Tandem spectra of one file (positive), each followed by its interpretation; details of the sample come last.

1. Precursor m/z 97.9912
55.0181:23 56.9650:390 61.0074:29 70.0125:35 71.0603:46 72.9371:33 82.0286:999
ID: Unassigned. Retention 1.1 min.

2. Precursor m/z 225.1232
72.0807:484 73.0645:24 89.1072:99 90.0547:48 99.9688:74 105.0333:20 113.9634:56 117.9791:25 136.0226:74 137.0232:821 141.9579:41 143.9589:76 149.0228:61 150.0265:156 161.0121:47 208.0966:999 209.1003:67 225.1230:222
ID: Likely formula C11H16N2O3 ([M+H]+, ion C11H17N2O3+). Likely class: Benzene and substituted derivatives. Estimated probability 0.94. Retention 1.2 min.
Candidates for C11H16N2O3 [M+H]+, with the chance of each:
N-(4-aminobutyl)-2,5-dihydroxybenzamide, NCCCCNC(=O)c1cc(O)ccc1O (0.46)
Aminochelin, NCCCCNC(=O)c1cccc(O)c1O (0.10)
N-(1-aminobutyl)-2,3-dihydroxybenzamide, CCCC(N)NC(=O)c1cccc(O)c1O (0.07)
other (0.37)

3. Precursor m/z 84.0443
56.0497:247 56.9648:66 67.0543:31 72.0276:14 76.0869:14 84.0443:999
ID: The ion is C4H6NO+. Possibly formed in the source. Estimated probability 0.99. Retention 1.2 min.

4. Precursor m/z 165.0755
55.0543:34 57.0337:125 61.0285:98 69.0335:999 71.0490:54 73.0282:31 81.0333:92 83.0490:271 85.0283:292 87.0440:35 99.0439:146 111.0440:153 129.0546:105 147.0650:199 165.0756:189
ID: Fragments: 85.0283 C4H5O2+, 69.0335 C4H5O+. The ion is C6H13O5+. Possibly formed in the source. Estimated probability 1.00. Retention 1.4 min.

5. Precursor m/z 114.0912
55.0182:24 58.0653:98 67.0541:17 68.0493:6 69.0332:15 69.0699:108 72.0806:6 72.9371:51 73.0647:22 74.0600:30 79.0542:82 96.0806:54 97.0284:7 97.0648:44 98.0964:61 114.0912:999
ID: Fragments: 79.0542 C6H7+, 69.0699 C5H9+, 58.0653 C3H8N+. The ion is C6H12NO+. Estimated probability 1.00. Retention 1.6 min.

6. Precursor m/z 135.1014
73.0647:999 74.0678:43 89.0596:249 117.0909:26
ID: Fragment formulas: 89.0596 C4H9O2+, 73.0647 C4H9O+. The ion is C6H15O3+. Estimated probability 1.00. Retention 0.2 min.

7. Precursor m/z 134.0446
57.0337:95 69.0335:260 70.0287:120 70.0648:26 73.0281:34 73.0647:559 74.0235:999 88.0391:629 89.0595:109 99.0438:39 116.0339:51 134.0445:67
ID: Assigned ions: 116.0339 C4H6NO3+, 88.0391 C3H6NO2+, 74.0235 C2H4NO2+, 70.0287 C3H4NO+, 57.0337 C3H5O+. The ion is C4H8NO4+. Estimated probability 1.00. Retention 1.3 min.

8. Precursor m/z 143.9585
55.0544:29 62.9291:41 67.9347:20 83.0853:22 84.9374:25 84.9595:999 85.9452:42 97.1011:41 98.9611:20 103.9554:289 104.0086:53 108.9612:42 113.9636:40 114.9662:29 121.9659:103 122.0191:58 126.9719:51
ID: No annotation. Retention 0.3 min.

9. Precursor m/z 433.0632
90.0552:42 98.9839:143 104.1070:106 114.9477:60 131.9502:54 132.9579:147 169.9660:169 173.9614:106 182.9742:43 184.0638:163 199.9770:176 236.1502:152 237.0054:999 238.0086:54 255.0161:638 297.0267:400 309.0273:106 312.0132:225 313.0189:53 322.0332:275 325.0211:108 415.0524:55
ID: Unknown. Retention 1.3 min.

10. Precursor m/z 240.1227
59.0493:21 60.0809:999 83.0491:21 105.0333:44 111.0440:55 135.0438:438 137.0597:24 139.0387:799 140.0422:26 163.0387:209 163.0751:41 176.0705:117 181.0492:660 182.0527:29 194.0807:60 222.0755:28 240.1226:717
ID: Fragments: 181.0492 C9H9O4+, 139.0387 C7H7O3+, 135.0438 C8H7O2+, 60.0809 C3H10N+. The ion is C12H18NO4+. Likely class: Carboxylic acids and derivatives. Estimated probability 1.00. Retention 1.6 min.

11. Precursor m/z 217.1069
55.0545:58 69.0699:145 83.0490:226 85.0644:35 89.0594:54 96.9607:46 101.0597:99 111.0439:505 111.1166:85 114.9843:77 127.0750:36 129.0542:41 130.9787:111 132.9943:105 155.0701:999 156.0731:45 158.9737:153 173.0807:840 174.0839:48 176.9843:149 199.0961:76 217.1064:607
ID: Fragment formulas: 173.0807 C8H13O4+, 155.0701 C8H11O3+, 111.0439 C6H7O2+, 83.0490 C5H7O+. The ion is C10H17O5+. Estimated probability 0.99. Retention 0.6 min.

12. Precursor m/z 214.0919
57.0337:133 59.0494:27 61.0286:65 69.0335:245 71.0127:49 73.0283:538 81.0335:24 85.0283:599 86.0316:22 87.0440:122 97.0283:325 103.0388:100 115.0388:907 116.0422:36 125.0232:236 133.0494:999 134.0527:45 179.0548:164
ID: Main product ions: 133.0494 C5H9O4+, 115.0388 C5H7O3+, 97.0283 C5H5O2+, 85.0283 C4H5O2+, 73.0283 C3H5O2+, 69.0335 C4H5O+. Likely formula C6H12O7 ([M+NH4]+, ion C6H16NO7+). Estimated probability 1.00. Retention 1.5 min.
Candidates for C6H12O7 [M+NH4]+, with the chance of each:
Gluconic acid, O=C(O)C(O)C(O)C(O)C(O)CO (0.49)
1-(dioxiran-3-yl)pentane-1,2,3,4,5-pentol, OCC(O)C(O)C(O)C(O)C1OO1 (0.07)
2,3,4,4,5-pentahydroxyhexanoic acid, CC(O)C(O)(O)C(O)C(O)C(=O)O (0.06)
2,3,4,4,6-pentahydroxyhexanoic acid, O=C(O)C(O)C(O)C(O)(O)CCO (0.06)
other (0.32)

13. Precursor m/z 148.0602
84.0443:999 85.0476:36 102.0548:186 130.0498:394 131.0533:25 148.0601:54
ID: Losses: H2O (water) to 130.0498, CH2O2 (formic acid (or H2O + CO)) to 102.0548. Putatively glutamic acid (C5H9NO4, [M+H]+): NC(CCC(=O)O)C(=O)O Regioisomers cannot be ruled out by MS2. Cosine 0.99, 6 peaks. Retention 1.4 min.

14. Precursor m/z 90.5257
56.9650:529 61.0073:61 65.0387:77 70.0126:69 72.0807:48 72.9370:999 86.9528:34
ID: Unassigned. Retention 0.3 min.

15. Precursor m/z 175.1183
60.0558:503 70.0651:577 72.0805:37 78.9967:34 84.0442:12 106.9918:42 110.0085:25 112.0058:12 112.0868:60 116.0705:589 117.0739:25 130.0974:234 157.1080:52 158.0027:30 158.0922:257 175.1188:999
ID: Fragments: 116.0705 C5H10NO2+, 70.0651 C4H8N+. [M+H]+, C6H14N4O2, N=C(N)NCCCC(N)C(=O)O, Arginine [level 2]. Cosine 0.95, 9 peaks. Retention 1.1 min.

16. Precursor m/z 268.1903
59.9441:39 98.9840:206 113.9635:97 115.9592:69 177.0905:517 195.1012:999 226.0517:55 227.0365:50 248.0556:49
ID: The ion is C15H26NO3+. Estimated probability 0.99. Retention 0.3 min.

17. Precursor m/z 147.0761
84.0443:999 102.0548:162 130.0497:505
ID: Main product ions: 130.0497 C5H8NO3+, 102.0548 C4H8NO2+, 84.0443 C4H6NO+. Putatively Glutamine (C5H10N2O3, [M+H]+): N=C(O)CCC(N)C(=O)O Isomers are not excluded. Retention 1.4 min.

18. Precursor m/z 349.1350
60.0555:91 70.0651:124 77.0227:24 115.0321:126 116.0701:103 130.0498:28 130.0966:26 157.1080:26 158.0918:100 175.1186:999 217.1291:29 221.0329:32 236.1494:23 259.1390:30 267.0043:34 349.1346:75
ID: Peaks explained: 175.1186 C6H15N4O2+, 116.0701 C5H10NO2+, 70.0651 C4H8N+. Likely formula C12H20N4O8 ([M+H]+, ion C12H21N4O8+). Estimated probability 0.94. Retention 1.2 min.
Candidates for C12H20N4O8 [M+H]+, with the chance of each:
NC(N)=NCCCC(N)C(=O)OC(=O)CC(O)(CC(=O)O)C(=O)O (0.17)
NC(N)=NCCCC(N)C(=O)OC(CC(=O)O)(CC(=O)O)C(=O)O (0.06)
N2-(2-Carboxymethyl-2-hydroxysuccinoyl)arginine, COC(=O)C(O)(CC(=O)O)C(=O)NC(CCCNC(=N)N)C(=O)O (0.05)
other (0.72)

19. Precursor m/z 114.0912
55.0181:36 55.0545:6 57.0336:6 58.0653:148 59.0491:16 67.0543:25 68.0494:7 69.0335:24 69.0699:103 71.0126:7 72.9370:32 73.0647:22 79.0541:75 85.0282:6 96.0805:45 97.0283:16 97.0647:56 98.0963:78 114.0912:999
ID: The ion is C6H12NO+. Estimated probability 1.00. Retention 1.4 min.

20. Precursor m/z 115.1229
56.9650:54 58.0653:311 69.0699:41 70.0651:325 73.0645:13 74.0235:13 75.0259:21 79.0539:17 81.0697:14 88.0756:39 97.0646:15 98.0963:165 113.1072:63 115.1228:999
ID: Fragments: 98.0963 C6H12N+, 70.0651 C4H8N+, 58.0653 C3H8N+. The ion is C6H15N2+. Estimated probability 1.00. Retention 1.2 min.

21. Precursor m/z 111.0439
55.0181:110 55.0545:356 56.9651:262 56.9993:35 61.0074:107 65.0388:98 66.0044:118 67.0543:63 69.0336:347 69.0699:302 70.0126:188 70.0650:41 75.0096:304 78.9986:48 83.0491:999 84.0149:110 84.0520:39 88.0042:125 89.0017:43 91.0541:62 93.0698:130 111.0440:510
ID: Assigned ions: 83.0491 C5H7O+, 69.0336 C4H5O+, 67.0543 C5H7+, 65.0388 C5H5+, 55.0545 C4H7+, 55.0181 C3H3O+. The ion is C6H7O2+. Possibly formed in the source. Estimated probability 1.00. Retention 1.4 min.

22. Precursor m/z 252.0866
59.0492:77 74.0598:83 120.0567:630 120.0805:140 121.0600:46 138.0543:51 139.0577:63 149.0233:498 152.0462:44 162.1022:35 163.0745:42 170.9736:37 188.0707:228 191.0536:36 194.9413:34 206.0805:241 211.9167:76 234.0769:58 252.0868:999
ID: Fragment formulas: 206.0805 C11H12NO3+, 188.0707 C11H10NO2+, 149.0233 C8H5O3+, 120.0805 C8H10N+, 74.0598 C3H8NO+, 59.0492 C3H7O+. Likely formula C12H13NO5 ([M+H]+, ion C12H14NO5+). Estimated probability 0.72. Retention 1.7 min.

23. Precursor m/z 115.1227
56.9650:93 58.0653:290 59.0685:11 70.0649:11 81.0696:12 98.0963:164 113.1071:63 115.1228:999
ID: Peaks explained: 98.0963 C6H12N+, 58.0653 C3H8N+. The ion is C6H15N2+. Estimated probability 1.00. Retention 1.1 min.

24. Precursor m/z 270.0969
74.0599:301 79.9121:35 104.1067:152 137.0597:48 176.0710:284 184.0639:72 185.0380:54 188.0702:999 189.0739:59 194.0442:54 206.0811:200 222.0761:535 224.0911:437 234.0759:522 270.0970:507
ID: Peaks explained: 234.0759 C12H12NO4+, 222.0761 C11H12NO4+, 188.0702 C11H10NO2+. Likely formula C12H15NO6 ([M+H]+, ion C12H16NO6+). Estimated probability 0.95. Retention 1.6 min.
Candidates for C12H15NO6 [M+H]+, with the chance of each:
O=C(O)C1Cc2cc(O)c(O)cc2C(C(O)CO)N1 (0.34)
O=C(O)C1Cc2cc(O)c(O)cc2C(CO)(CO)N1 (in silico) (0.03)
other (0.63)

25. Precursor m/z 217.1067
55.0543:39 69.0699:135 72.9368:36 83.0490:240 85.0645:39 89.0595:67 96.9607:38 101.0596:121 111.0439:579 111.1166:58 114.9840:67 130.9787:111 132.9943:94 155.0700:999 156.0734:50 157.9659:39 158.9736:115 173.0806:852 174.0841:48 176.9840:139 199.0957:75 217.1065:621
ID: The ion is C10H17O5+. Estimated probability 0.99. Retention 0.7 min.

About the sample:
Organisms in the study include: Aspergillaceae sp., Meruliaceae sp.
Acquired on: Q Exactive Plus
Extract: ethanol swab extract
Method: reverse phase LC-MS/MS, Q Exactive Plus
Material: surface swab of wetted wood coupon (microbial growth)
Data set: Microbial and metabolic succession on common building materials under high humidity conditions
Keywords: metabolomics, built environment, wood
Accession: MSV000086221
